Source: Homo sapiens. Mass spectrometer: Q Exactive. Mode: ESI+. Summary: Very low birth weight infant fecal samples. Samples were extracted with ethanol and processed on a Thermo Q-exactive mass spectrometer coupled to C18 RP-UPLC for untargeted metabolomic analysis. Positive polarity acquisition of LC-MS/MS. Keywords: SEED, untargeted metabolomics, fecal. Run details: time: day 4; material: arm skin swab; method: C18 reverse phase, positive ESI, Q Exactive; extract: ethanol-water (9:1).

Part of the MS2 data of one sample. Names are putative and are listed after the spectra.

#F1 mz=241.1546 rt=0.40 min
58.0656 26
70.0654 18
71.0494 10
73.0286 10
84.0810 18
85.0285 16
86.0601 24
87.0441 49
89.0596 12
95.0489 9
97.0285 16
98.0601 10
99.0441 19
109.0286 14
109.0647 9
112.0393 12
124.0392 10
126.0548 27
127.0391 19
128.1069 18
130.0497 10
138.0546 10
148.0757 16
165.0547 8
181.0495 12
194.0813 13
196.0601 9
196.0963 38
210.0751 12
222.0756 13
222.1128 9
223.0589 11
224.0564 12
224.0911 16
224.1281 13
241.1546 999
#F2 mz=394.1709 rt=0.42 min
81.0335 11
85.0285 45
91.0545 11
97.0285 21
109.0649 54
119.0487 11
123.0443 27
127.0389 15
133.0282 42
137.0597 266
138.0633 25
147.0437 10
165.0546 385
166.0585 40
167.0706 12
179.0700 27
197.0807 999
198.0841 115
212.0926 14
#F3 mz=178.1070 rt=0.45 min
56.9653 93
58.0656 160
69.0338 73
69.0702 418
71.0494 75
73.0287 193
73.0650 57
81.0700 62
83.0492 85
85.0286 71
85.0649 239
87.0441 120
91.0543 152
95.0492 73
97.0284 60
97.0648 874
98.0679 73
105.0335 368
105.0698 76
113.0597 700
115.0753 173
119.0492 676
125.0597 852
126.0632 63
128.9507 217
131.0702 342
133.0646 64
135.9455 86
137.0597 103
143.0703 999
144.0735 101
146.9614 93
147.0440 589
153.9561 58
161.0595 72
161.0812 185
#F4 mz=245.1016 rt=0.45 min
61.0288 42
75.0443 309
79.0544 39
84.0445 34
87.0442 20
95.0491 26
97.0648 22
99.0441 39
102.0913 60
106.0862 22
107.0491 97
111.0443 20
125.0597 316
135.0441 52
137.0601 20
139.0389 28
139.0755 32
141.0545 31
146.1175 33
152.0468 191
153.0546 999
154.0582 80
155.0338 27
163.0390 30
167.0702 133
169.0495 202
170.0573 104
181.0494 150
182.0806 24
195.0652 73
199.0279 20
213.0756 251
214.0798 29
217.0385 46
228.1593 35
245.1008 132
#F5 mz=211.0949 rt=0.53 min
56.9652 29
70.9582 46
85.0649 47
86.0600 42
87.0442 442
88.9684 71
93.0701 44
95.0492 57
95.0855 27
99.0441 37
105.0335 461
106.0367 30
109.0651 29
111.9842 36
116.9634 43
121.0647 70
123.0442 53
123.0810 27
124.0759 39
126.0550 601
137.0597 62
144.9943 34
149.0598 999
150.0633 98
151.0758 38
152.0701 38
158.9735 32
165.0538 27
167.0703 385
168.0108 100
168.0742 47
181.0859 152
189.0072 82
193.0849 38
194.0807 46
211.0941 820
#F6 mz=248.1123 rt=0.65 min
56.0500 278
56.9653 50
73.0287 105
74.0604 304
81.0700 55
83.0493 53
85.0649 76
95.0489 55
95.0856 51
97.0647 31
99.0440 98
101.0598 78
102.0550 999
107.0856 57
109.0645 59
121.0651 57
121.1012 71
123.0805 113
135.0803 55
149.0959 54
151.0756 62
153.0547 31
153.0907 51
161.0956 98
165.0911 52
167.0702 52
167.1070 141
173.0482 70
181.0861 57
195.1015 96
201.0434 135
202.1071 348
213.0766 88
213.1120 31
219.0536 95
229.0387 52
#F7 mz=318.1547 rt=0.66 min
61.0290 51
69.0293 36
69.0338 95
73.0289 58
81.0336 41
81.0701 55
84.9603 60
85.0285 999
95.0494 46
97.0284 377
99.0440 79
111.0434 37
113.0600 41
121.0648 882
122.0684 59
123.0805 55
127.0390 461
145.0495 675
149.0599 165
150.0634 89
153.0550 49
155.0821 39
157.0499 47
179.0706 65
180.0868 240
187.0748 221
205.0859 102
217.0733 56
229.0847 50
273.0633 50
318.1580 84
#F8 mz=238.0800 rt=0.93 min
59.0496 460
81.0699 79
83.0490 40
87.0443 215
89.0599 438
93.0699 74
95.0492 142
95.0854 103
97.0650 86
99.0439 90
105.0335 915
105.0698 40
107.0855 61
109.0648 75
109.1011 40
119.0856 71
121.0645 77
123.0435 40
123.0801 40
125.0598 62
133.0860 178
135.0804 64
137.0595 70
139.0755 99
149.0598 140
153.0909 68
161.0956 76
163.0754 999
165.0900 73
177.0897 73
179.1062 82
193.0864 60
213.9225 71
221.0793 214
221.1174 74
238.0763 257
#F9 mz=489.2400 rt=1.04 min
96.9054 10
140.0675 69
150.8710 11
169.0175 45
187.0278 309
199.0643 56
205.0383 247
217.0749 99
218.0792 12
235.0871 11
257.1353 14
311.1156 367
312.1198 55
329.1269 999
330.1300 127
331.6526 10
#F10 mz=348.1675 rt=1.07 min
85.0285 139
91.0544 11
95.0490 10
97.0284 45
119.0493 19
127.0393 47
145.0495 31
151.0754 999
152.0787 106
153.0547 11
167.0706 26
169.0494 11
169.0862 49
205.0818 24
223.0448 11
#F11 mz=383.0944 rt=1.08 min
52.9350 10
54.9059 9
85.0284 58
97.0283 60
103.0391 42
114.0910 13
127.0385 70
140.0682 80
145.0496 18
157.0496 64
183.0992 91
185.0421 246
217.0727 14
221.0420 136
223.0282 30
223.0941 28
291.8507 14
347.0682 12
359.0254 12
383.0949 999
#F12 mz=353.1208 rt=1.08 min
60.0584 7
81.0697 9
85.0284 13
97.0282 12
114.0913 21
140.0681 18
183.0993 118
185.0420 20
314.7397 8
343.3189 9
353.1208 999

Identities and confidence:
F1 (241.1546): Ion C12H21N2O3+, likely [M+NH4]+ of C12H17NO3; structure open.
Annotated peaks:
58.0656 C3H8N+ (loss of C9H13NO3)
70.0654 C4H8N+ (loss of C8H13NO3)
71.0494 C4H7O+ (loss of C8H14N2O2)
73.0286 C3H5O2+ (loss of C9H16N2O)
84.0810 C5H10N+ (loss of C7H11NO3)
85.0285 C4H5O2+ (loss of C8H16N2O)
86.0601 C4H8NO+ (loss of C8H13NO2)
87.0441 C4H7O2+ (loss of C8H14N2O)
95.0489 C6H7O+ (loss of C6H14N2O2)
97.0285 C5H5O2+ (loss of C7H16N2O)
98.0601 C5H8NO+ (loss of C7H13NO2)
99.0441 C5H7O2+ (loss of C7H14N2O)
109.0286 C6H5O2+ (loss of C6H16N2O)
109.0647 C7H9O+ (loss of C5H12N2O2)
112.0393 C5H6NO2+ (loss of C7H15NO)
124.0392 C6H6NO2+ (loss of C6H15NO)
126.0548 C6H8NO2+ (loss of C6H13NO)
127.0391 C6H7O3+ (loss of C6H14N2)
128.1069 C7H14NO+ (loss of C5H7NO2)
130.0497 C5H8NO3+ (loss of C7H13N)
138.0546 C7H8NO2+ (loss of C5H13NO)
148.0757 C9H10NO+ (loss of C3H11NO2)
196.0963 C10H14NO3+ (loss of C2H7N)
224.1281 C12H18NO3+ (loss of NH3)
241.1546 C12H21N2O3+ (precursor)
F2 (394.1709): Ion C16H28NO10+, likely [M+NH4]+ of C16H24O10; structure open.
Annotated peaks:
85.0285 C4H5O2+
109.0649 C7H9O+
133.0282 C8H5O2+
137.0597 C8H9O2+
165.0546 C9H9O3+
197.0807 C10H13O4+ (loss of C6H15NO6)
Chance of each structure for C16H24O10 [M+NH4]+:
Guaiacylglycerol 2-glucoside, COc1cc(C(O)C(CO)OC2OC(CO)C(O)C(O)C2O)ccc1O (6%)
COc1cc(C(O)C(O)CO)ccc1OC1OC(CO)C(O)C(O)C1O (6%)
other (88%)
F3 (178.1070): Ion C7H16NO4+, likely [M+NH4]+ of C7H12O4; structure open.
Annotated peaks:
69.0338 C4H5O+ (loss of C3H11NO3)
69.0702 C5H9+ (loss of C2H7NO4)
71.0494 C4H7O+ (loss of C3H9NO3)
73.0287 C3H5O2+ (loss of C4H11NO2)
73.0650 C4H9O+ (loss of C3H7NO3)
81.0700 C6H9+ (loss of CH7NO4)
83.0492 C5H7O+ (loss of C2H9NO3)
85.0286 C4H5O2+ (loss of C3H11NO2)
85.0649 C5H9O+ (loss of C2H7NO3)
87.0441 C4H7O2+ (loss of C3H9NO2)
95.0492 C6H7O+ (loss of CH9NO3)
97.0284 C5H5O2+ (loss of C2H11NO2)
97.0648 C6H9O+ (loss of CH7NO3)
113.0597 C6H9O2+ (loss of CH7NO2)
115.0753 C6H11O2+ (loss of CH5NO2)
125.0597 C7H9O2+ (loss of 2 H2O + NH3)
131.0702 C6H11O3+ (loss of CH5NO)
143.0703 C7H11O3+ (loss of H2O + NH3)
161.0812 C7H13O4+ (loss of NH3)
F4 (245.1016): Ion C11H17O6+, likely [M+H]+ of C11H16O6; structure open.
Annotated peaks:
61.0288 C2H5O2+ (loss of C9H12O4)
75.0443 C3H7O2+ (loss of C8H10O4)
107.0491 C7H7O+ (loss of C4H10O5)
125.0597 C7H9O2+ (loss of C4H8O4)
135.0441 C8H7O2+ (loss of C3H10O4)
152.0468 C8H8O3+•
153.0546 C8H9O3+ (loss of C3H8O3)
167.0702 C9H11O3+ (loss of C2H6O3)
169.0495 C8H9O4+ (loss of C3H8O2)
170.0573 C8H10O4+•
181.0494 C9H9O4+ (loss of C2H8O2)
195.0652 C10H11O4+ (loss of CH6O2)
213.0756 C10H13O5+ (loss of CH4O)
245.1008 C11H17O6+ (precursor)
F5 (211.0949): Unassigned.
F6 (248.1123): Tentative composition C10H18NO6+. Class: Carboxylic acids and derivatives.
Annotated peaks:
56.0500 C3H6N+ (loss of C7H12O6)
73.0287 C3H5O2+ (loss of C7H13NO4)
74.0604 C3H8NO+ (loss of C7H10O5)
81.0700 C6H9+ (loss of C4H9NO6)
83.0493 C5H7O+ (loss of C5H11NO5)
85.0649 C5H9O+ (loss of C5H9NO5)
95.0489 C6H7O+ (loss of C4H11NO5)
95.0856 C7H11+ (loss of C3H7NO6)
99.0440 C5H7O2+ (loss of C5H11NO4)
101.0598 C5H9O2+ (loss of C5H9NO4)
102.0550 C4H8NO2+ (loss of C6H10O4)
107.0856 C8H11+ (loss of C2H7NO6)
109.0645 C7H9O+ (loss of C3H9NO5)
121.0651 C8H9O+ (loss of C2H9NO5)
151.0756 C9H11O2+ (loss of CH7NO4)
153.0907 C9H13O2+ (loss of CH5NO4)
167.0702 C9H11O3+ (loss of CH7NO3)
202.1071 C9H16NO4+ (loss of CH2O2)
213.0766 C10H13O5+ (loss of H2O + NH3)
F7 (318.1547): Ion formula C14H24NO7+; adduct and structure open. Class: Organooxygen compounds.
Annotated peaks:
61.0290 C2H5O2+
69.0338 C4H5O+
73.0289 C3H5O2+
81.0336 C5H5O+
81.0701 C6H9+
85.0285 C4H5O2+
95.0494 C6H7O+
97.0284 C5H5O2+
99.0440 C5H7O2+
113.0600 C6H9O2+
121.0648 C8H9O+ (loss of C6H15NO6)
127.0390 C6H7O3+ (loss of C8H17NO4)
145.0495 C6H9O4+ (loss of C8H15NO3)
149.0599 C9H9O2+ (loss of C5H15NO5)
153.0550 C8H9O3+ (loss of C6H15NO4)
157.0499 C7H9O4+ (loss of C7H15NO3)
180.0868 C6H14NO5+ (loss of C8H10O2)
187.0748 C12H11O2+ (loss of C2H13NO5)
205.0859 C12H13O3+ (loss of C2H11NO4)
229.0847 C14H13O3+ (loss of H11NO4)
318.1580 C14H24NO7+ (precursor)
F8 (238.0800): The ion is best explained as C8H11F3N3O2+.
Annotated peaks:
59.0496 C3H7O+ (loss of C5H4F3N3O)
81.0699 C6H9+ (loss of C2H2F3N3O2)
83.0490 C5H7O+ (loss of C3H4F3N3O)
87.0443 C4H7O2+ (loss of C4H4F3N3)
93.0699 C7H9+ (loss of CH2F3N3O2)
95.0492 C6H7O+ (loss of C2H4F3N3O)
95.0854 C7H11+ (loss of CF3N3O2)
97.0650 C6H9O+ (loss of C2H2F3N3O)
99.0439 C5H7O2+ (loss of C3H4F3N3)
105.0335 C7H5O+ (loss of CH6F3N3O)
109.0648 C7H9O+ (loss of CH2F3N3O)
123.0435 C7H7O2+ (loss of CH4F3N3)
125.0598 C7H9O2+ (loss of CH2F3N3)
F9 (489.2400): Not annotated.
F10 (348.1675): Level 3: C15H22O8 | [M+NH4]+ | Homovanillyl alcohol 4-O-glucoside or isomer | O(C)c1cc(CCO)ccc1OC1OC(CO)C(O)C(O)C1O.
Annotated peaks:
85.0285 C4H5O2+
91.0544 C7H7+
119.0493 C8H7O+
145.0495 C6H9O4+
151.0754 C9H11O2+ (loss of C6H15NO6)
169.0862 C9H13O3+ (loss of C6H13NO5)
F11 (383.0944): Ion C15H20NaO10+, likely [M+Na]+ of C15H20O10; structure open.
Annotated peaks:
85.0284 C4H5O2+
97.0283 C5H5O2+
103.0391 C4H7O3+
127.0385 C6H7O3+
145.0496 C6H9O4+
157.0496 C7H9O4+
183.0992 C8H16NaO3+ (loss of C7H4O7)
185.0421 C6H10NaO5+ (loss of C9H10O5)
221.0420 C9H10NaO5+ (loss of C6H10O5)
223.0941 C10H16NaO4+ (loss of C5H4O6)
383.0949 C15H20NaO10+ (precursor)
Chance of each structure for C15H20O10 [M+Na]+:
Glucosyringic acid, COc1cc(C(=O)O)cc(OC)c1OC1OC(CO)C(O)C(O)C1O (6%)
Benzoic acid + 1O, 2MeO, O-Hex, COc1cc(C(=O)OC2OC(CO)C(O)C(O)C2O)cc(OC)c1O (4%)
other (90%)
F12 (353.1208): Ion C15H22NaO8+, likely [M+Na]+ of C15H22O8; structure open.
Annotated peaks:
81.0697 C6H9+
85.0284 C4H5O2+
97.0282 C5H5O2+
183.0993 C8H16NaO3+ (loss of C7H6O5)
185.0420 C6H10NaO5+ (loss of C9H12O3)
353.1208 C15H22NaO8+ (precursor)
